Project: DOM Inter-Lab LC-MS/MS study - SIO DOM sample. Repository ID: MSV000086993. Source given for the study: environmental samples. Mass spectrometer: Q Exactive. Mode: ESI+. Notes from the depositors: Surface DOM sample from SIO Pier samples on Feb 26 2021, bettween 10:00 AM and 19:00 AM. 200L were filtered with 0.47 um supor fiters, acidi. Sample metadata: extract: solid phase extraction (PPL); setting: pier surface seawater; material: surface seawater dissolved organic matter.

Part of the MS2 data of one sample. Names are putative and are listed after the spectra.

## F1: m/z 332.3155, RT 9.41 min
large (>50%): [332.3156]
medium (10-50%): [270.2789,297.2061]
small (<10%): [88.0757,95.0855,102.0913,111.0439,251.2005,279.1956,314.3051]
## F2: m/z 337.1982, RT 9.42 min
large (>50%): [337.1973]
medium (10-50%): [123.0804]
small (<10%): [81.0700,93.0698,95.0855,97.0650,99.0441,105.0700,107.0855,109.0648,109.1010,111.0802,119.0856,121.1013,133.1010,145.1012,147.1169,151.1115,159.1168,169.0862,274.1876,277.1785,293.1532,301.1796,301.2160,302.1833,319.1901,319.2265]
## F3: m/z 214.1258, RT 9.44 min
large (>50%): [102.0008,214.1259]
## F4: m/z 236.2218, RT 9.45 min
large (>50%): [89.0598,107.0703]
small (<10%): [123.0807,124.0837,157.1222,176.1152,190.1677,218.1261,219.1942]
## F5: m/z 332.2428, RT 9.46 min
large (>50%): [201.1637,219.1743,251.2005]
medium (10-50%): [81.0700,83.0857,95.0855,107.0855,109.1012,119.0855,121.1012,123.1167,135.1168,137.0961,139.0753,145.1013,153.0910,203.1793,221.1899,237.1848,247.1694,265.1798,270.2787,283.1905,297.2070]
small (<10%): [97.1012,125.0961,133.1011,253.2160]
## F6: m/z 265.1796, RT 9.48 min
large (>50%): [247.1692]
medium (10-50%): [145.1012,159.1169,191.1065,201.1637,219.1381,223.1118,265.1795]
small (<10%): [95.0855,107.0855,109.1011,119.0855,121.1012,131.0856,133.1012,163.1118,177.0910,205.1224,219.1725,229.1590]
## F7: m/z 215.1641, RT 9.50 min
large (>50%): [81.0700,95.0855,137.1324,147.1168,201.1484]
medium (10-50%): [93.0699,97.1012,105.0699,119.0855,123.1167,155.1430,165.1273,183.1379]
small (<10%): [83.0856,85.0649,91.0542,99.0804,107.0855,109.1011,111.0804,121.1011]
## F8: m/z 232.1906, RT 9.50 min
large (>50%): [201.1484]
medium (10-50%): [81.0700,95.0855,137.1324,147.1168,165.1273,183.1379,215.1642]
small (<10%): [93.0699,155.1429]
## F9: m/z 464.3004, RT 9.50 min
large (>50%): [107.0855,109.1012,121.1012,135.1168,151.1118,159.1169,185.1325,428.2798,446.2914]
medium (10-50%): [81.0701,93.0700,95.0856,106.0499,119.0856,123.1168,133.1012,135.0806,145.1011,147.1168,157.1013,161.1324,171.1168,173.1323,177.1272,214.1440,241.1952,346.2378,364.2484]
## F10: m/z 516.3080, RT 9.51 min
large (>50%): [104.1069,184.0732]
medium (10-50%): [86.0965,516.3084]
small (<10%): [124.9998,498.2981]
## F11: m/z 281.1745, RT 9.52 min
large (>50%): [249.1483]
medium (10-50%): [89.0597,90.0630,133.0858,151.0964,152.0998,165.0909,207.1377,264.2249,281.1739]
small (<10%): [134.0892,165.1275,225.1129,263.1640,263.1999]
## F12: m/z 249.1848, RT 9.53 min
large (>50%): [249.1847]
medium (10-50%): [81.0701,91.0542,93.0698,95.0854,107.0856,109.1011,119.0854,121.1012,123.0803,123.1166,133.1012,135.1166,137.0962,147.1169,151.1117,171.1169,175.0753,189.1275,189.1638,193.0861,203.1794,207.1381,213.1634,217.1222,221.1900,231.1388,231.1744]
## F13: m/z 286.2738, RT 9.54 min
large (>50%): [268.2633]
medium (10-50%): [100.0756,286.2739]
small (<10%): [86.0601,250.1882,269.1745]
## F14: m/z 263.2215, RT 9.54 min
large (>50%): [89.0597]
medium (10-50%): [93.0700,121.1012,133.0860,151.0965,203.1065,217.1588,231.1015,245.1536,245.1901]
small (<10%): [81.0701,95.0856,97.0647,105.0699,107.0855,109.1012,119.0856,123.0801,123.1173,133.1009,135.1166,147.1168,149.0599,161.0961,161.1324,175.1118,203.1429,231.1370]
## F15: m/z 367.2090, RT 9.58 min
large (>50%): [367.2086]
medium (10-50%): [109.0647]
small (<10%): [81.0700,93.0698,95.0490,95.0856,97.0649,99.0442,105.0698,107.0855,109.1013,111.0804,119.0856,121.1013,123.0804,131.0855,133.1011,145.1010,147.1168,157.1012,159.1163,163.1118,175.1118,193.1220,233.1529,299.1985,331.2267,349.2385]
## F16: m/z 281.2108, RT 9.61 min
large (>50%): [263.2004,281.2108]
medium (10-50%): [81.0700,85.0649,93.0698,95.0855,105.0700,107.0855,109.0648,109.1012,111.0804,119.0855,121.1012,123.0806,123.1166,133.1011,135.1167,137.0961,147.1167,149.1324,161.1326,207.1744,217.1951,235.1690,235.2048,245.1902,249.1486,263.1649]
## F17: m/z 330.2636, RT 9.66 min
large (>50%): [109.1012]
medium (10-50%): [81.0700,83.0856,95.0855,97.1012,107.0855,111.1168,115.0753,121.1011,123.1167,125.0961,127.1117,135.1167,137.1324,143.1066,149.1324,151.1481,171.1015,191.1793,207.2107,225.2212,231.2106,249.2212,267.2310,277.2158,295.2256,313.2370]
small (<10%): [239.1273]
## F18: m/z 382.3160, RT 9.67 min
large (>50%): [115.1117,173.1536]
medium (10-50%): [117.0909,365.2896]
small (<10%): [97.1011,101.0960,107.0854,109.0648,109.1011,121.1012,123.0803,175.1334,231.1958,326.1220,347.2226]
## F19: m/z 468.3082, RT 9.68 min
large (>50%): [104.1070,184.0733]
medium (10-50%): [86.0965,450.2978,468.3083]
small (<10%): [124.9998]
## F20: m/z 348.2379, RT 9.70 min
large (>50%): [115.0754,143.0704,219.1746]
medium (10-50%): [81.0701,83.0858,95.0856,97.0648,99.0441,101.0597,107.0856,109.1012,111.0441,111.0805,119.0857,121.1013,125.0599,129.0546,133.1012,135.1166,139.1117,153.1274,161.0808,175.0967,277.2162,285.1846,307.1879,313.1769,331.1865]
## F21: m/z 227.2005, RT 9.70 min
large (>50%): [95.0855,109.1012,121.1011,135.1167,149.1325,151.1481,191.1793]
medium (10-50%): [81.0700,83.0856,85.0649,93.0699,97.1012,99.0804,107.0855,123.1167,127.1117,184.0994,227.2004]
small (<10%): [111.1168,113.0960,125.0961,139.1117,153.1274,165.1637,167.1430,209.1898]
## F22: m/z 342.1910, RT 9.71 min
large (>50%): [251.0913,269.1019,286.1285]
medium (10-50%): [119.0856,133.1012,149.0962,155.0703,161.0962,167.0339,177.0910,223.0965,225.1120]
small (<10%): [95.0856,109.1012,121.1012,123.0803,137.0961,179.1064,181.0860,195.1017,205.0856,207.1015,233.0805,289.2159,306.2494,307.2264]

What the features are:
F1 (332.3155): Ion formula C19H42NO3+; adduct and structure open. Estimated probability 0.97.
Peak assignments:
332.3156 precursor
314.3051 C19H40NO2+ (H2O lost)
270.2789 C17H36NO+ (C2H6O2 lost)
95.0855 C7H11+
F2 (337.1982): Ion C17H30NaO5+, likely [M+Na]+ of C17H30O5; structure open. This ion alone may not settle the call.
Peak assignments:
337.1973 precursor
169.0862 C9H13O3+
159.1168 C12H15+
151.1115 C10H15O+
147.1169 C11H15+
145.1012 C11H13+
133.1010 C10H13+
119.0856 C9H11+
111.0802 C7H11O+
109.1010 C8H13+
109.0648 C7H9O+
107.0855 C8H11+
105.0700 C8H9+
99.0441 C5H7O2+
97.0650 C6H9O+
95.0855 C7H11+
93.0698 C7H9+
81.0700 C6H9+
F3 (214.1258): [M+H]+ of C11H19NOS: Octhilinone, CCCCCCCCn1sccc1=O.
Peak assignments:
214.1259 precursor
102.0008 C3H4NOS+
Chance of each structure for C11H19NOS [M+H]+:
Octhilinone, CCCCCCCCn1sccc1=O 0.93
other 0.07
F4 (236.2218): Ion formula C12H30NO3+; adduct and structure open. This ion alone may not settle the call. Estimated probability 0.95.
Peak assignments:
107.0703 C4H11O3+
F5 (332.2428): Ion C17H34NO5+, likely [M+NH4]+ of C17H30O5; structure open.
Peak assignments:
297.2070 C17H29O4+ (H2O + NH3 lost)
283.1905 C16H27O4+ (CH7NO lost)
265.1798 C16H25O3+ (CH9NO2 lost)
253.2160 C16H29O2+ (CH5NO3 lost)
251.2005 C16H27O2+ (CH7NO3 lost)
247.1694 C16H23O2+ (CH11NO3 lost)
237.1848 C15H25O2+ (C2H9NO3 lost)
221.1899 C15H25O+
219.1743 C15H23O+
203.1793 C15H23+
201.1637 C15H21+
153.0910 C9H13O2+
145.1013 C11H13+
139.0753 C8H11O2+
137.0961 C9H13O+
135.1168 C10H15+
133.1011 C10H13+
125.0961 C8H13O+
123.1167 C9H15+
119.0855 C9H11+
109.1012 C8H13+
107.0855 C8H11+
97.1012 C7H13+
95.0855 C7H11+
83.0857 C6H11+
81.0700 C6H9+
F6 (265.1796): Level 3: related to the [M+H]+ ion of parthenolide, C=C1C(=O)OC2C1CCC(C)=CCCC1(C)OC21, with +CH4 (+16.0313 Da). (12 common, 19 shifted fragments) That gives C16H24O3 ([M+H]+). The link is tentative. May be an in-source fragment of F5.
Peak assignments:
265.1795 precursor
247.1692 C16H23O2+ (H2O lost)
229.1590 C16H21O+ (2 H2O lost)
219.1381 C14H19O2+ (C2H6O lost)
205.1224 C13H17O2+ (C3H8O lost)
201.1637 C15H21+ (CH2O2 + H2O lost)
191.1065 C12H15O2+ (C4H10O lost)
163.1118 C11H15O+
159.1169 C12H15+
145.1012 C11H13+
133.1012 C10H13+
131.0856 C10H11+
119.0855 C9H11+
109.1011 C8H13+
107.0855 C8H11+
95.0855 C7H11+
F7 (215.1641): Ion C12H23O3+, likely [M+H]+ of C12H22O3; structure open. Estimated probability 0.99.
Peak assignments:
201.1484 C11H21O3+ (CH2 lost)
183.1379 C11H19O2+ (CH4O lost)
165.1273 C11H17O+ (CH6O2 lost)
155.1430 C10H19O+ (C2H4O2 lost)
147.1168 C11H15+ (CH8O3 lost)
137.1324 C10H17+ (C2H6O3 lost)
123.1167 C9H15+ (C3H8O3 lost)
119.0855 C9H11+ (C3H12O3 lost)
111.0804 C7H11O+
109.1011 C8H13+
107.0855 C8H11+
105.0699 C8H9+
99.0804 C6H11O+
97.1012 C7H13+
95.0855 C7H11+
93.0699 C7H9+
91.0542 C7H7+
85.0649 C5H9O+
83.0856 C6H11+
81.0700 C6H9+
F8 (232.1906): Ion formula C12H26NO3+; adduct and structure open. Likely class: Fatty Acyls. Estimated probability 1.00.
Peak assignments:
215.1642 C12H23O3+ (NH3 lost)
201.1484 C11H21O3+ (CH5N lost)
183.1379 C11H19O2+ (CH7NO lost)
165.1273 C11H17O+ (CH9NO2 lost)
155.1429 C10H19O+ (C2H7NO2 lost)
147.1168 C11H15+ (CH11NO3 lost)
137.1324 C10H17+ (C2H9NO3 lost)
95.0855 C7H11+
93.0699 C7H9+
81.0700 C6H9+
F9 (464.3004): Ion formula C26H42NO6+; adduct and structure open.
Peak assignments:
446.2914 C26H40NO5+ (H2O lost)
428.2798 C26H38NO4+ (2 H2O lost)
364.2484 C21H34NO4+
346.2378 C21H32NO3+
241.1952 C18H25+
214.1440 C11H20NO3+
185.1325 C14H17+
177.1272 C12H17O+
173.1323 C13H17+
171.1168 C13H15+
161.1324 C12H17+
159.1169 C12H15+
157.1013 C12H13+
151.1118 C10H15O+
147.1168 C11H15+
145.1011 C11H13+
135.1168 C10H15+
135.0806 C9H11O+
133.1012 C10H13+
123.1168 C9H15+
119.0856 C9H11+
109.1012 C8H13+
107.0855 C8H11+
106.0499 C3H8NO3+
95.0856 C7H11+
93.0700 C7H9+
81.0701 C6H9+
F10 (516.3080): LPC 18:4, C26H46NO7P, [M+H]+; lysophosphatidylcholine by its class-specific fragments.
Peak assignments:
516.3084 precursor
498.2981 C26H45NO6P+ (H2O lost)
184.0732 C5H15NO4P+
124.9998 C2H6O4P+
104.1069 C5H14NO+
86.0965 C5H12N+
F11 (281.1745): Ion formula C16H25O4+; adduct and structure open.
Peak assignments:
281.1739 precursor
263.1640 C16H23O3+ (H2O lost)
249.1483 C15H21O3+ (CH4O lost)
225.1129 C12H17O4+ (C4H8 lost)
207.1377 C13H19O2+ (C3H6O2 lost)
165.1275 C11H17O+
165.0909 C10H13O2+
151.0964 C6H15O4+
F12 (249.1848): Ion formula C16H25O2+; adduct and structure open.
Peak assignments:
249.1847 precursor
231.1744 C16H23O+ (H2O lost)
221.1900 C15H25O+ (CO lost)
213.1634 C16H21+ (2 H2O lost)
207.1381 C13H19O2+ (C3H6 lost)
203.1794 C15H23+ (CH2O2 lost)
189.1638 C14H21+ (C2H4O2 lost)
189.1275 C13H17O+ (C3H8O lost)
171.1169 C13H15+ (C3H10O2 lost)
151.1117 C10H15O+ (C6H10O lost)
147.1169 C11H15+
137.0962 C9H13O+
135.1166 C10H15+
133.1012 C10H13+
123.1166 C9H15+
119.0854 C9H11+
109.1011 C8H13+
107.0856 C8H11+
95.0854 C7H11+
93.0698 C7H9+
91.0542 C7H7+
81.0701 C6H9+
F13 (286.2738): Ion C17H36NO2+, likely [M+H]+ of C17H35NO2; structure open.
Peak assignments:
286.2739 precursor
268.2633 C17H34NO+ (H2O lost)
100.0756 C5H10NO+
86.0601 C4H8NO+
F14 (263.2215): Ion C14H31O4+, likely [M+H]+ of C14H30O4; structure open. Likely class: Organooxygen compounds.
Peak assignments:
161.1324 C12H17+
151.0965 C6H15O4+
147.1168 C11H15+
135.1166 C10H15+
133.1009 C10H13+
123.1173 C9H15+
119.0856 C9H11+
109.1012 C8H13+
107.0855 C8H11+
105.0699 C8H9+
97.0647 C6H9O+
95.0856 C7H11+
93.0700 C7H9+
81.0701 C6H9+
Chance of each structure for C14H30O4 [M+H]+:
2-[2-(2-octoxyethoxy)ethoxy]ethanol, CCCCCCCCOCCOCCOCCO 0.19
other 0.81
F15 (367.2090): Ion formula C18H32NaO6+; adduct and structure open. This ion alone may not settle the call.
Peak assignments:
367.2086 precursor
233.1529 C15H21O2+
193.1220 C12H17O2+
175.1118 C12H15O+
163.1118 C11H15O+
159.1163 C12H15+
157.1012 C12H13+
147.1168 C11H15+
145.1010 C11H13+
133.1011 C10H13+
131.0855 C10H11+
119.0856 C9H11+
111.0804 C7H11O+
109.1013 C8H13+
109.0647 C7H9O+
107.0855 C8H11+
105.0698 C8H9+
99.0442 C5H7O2+
97.0649 C6H9O+
95.0856 C7H11+
95.0490 C6H7O+
93.0698 C7H9+
81.0700 C6H9+
F16 (281.2108): Ion formula C17H29O3+; adduct and structure open. Estimated probability 1.00.
Peak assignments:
281.2108 precursor
263.2004 C17H27O2+ (H2O lost)
245.1902 C17H25O+ (2 H2O lost)
235.2048 C16H27O+ (CH2O2 lost)
235.1690 C15H23O2+ (C2H6O lost)
217.1951 C16H25+ (CH2O2 + H2O lost)
207.1744 C14H23O+ (C3H6O2 lost)
161.1326 C12H17+
149.1324 C11H17+
147.1167 C11H15+
137.0961 C9H13O+
135.1167 C10H15+
133.1011 C10H13+
123.1166 C9H15+
119.0855 C9H11+
111.0804 C7H11O+
109.1012 C8H13+
109.0648 C7H9O+
107.0855 C8H11+
105.0700 C8H9+
95.0855 C7H11+
93.0698 C7H9+
85.0649 C5H9O+
81.0700 C6H9+
F17 (330.2636): Ion C18H36NO4+, likely [M+NH4]+ of C18H32O4; structure open. Estimated probability 0.98.
Peak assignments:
313.2370 C18H33O4+ (NH3 lost)
277.2158 C18H29O2+ (2 H2O + NH3 lost)
267.2310 C17H31O2+ (CH5NO2 lost)
249.2212 C17H29O+ (CH7NO3 lost)
231.2106 C17H27+ (CH9NO4 lost)
225.2212 C15H29O+
207.2107 C15H27+
171.1015 C9H15O3+
151.1481 C11H19+
149.1324 C11H17+
143.1066 C8H15O2+
137.1324 C10H17+
135.1167 C10H15+
127.1117 C8H15O+
125.0961 C8H13O+
123.1167 C9H15+
115.0753 C6H11O2+
111.1168 C8H15+
109.1012 C8H13+
107.0855 C8H11+
97.1012 C7H13+
95.0855 C7H11+
83.0856 C6H11+
81.0700 C6H9+
F18 (382.3160): Ion C19H44NO6+, likely [M+NH4]+ of C19H40O6; structure open. Likely class: Organooxygen compounds.
Peak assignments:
365.2896 C19H41O6+ (NH3 lost)
175.1334 C9H19O3+
173.1536 C10H21O2+
117.0909 C6H13O2+
115.1117 C7H15O+
109.1011 C8H13+
109.0648 C7H9O+
107.0854 C8H11+
101.0960 C6H13O+
97.1011 C7H13+
Chance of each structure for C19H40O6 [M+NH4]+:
5,8,11,14-tetramethyl-4,7,10,13,16-pentaoxaicosan-2-ol, CCCCOCC(C)OCC(C)OCC(C)OCC(C)OCC(C)O 0.47
CCCCOC(C)COC(C)COC(C)COC(C)COC(C)CO 0.11
CC(C)COC(C)COC(C)COC(C)COC(C)COC(C)CO 0.09
other 0.33
F19 (468.3082): Fragments are those of a lysophosphatidylcholine. Mass fits LPC 14:0, C22H46NO7P, as [M+H]+.
Peak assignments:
468.3083 precursor
450.2978 C22H45NO6P+ (H2O lost)
184.0733 C5H15NO4P+
124.9998 C2H6O4P+
104.1070 C5H14NO+
86.0965 C5H12N+
F20 (348.2379): Ion C17H34NO6+, likely [M+NH4]+ of C17H30O6; structure open. Estimated probability 0.92.
Peak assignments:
219.1746 C15H23O+
175.0967 C8H15O4+
161.0808 C7H13O4+
153.1274 C10H17O+
143.0704 C7H11O3+
139.1117 C9H15O+
135.1166 C10H15+
133.1012 C10H13+
129.0546 C6H9O3+
125.0599 C7H9O2+
119.0857 C9H11+
115.0754 C6H11O2+
111.0805 C7H11O+
111.0441 C6H7O2+
109.1012 C8H13+
107.0856 C8H11+
101.0597 C5H9O2+
99.0441 C5H7O2+
97.0648 C6H9O+
95.0856 C7H11+
83.0858 C6H11+
81.0701 C6H9+
F21 (227.2005): Ion formula C14H27O2+; adduct and structure open.
Peak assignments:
227.2004 precursor
209.1898 C14H25O+ (H2O lost)
191.1793 C14H23+ (2 H2O lost)
167.1430 C11H19O+ (C3H8O lost)
165.1637 C12H21+ (C2H6O2 lost)
153.1274 C10H17O+ (C4H10O lost)
151.1481 C11H19+ (C3H8O2 lost)
149.1325 C11H17+ (C3H10O2 lost)
139.1117 C9H15O+ (C5H12O lost)
127.1117 C8H15O+
125.0961 C8H13O+
123.1167 C9H15+
113.0960 C7H13O+
111.1168 C8H15+
109.1012 C8H13+
107.0855 C8H11+
99.0804 C6H11O+
97.1012 C7H13+
95.0855 C7H11+
93.0699 C7H9+
85.0649 C5H9O+
83.0856 C6H11+
81.0700 C6H9+
F22 (342.1910): Ion formula C17H28NO6+; adduct and structure open. Estimated probability 0.97.
Peak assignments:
286.1285 C13H20NO6+ (C4H8 lost)
269.1019 C13H17O6+ (C4H11N lost)
225.1120 C12H17O4+
223.0965 C12H15O4+
207.1015 C12H15O3+
195.1017 C11H15O3+
181.0860 C10H13O3+
179.1064 C11H15O2+
177.0910 C11H13O2+
167.0339 C8H7O4+
161.0962 C11H13O+
155.0703 C8H11O3+
149.0962 C10H13O+
137.0961 C9H13O+
133.1012 C10H13+
119.0856 C9H11+
109.1012 C8H13+
95.0856 C7H11+
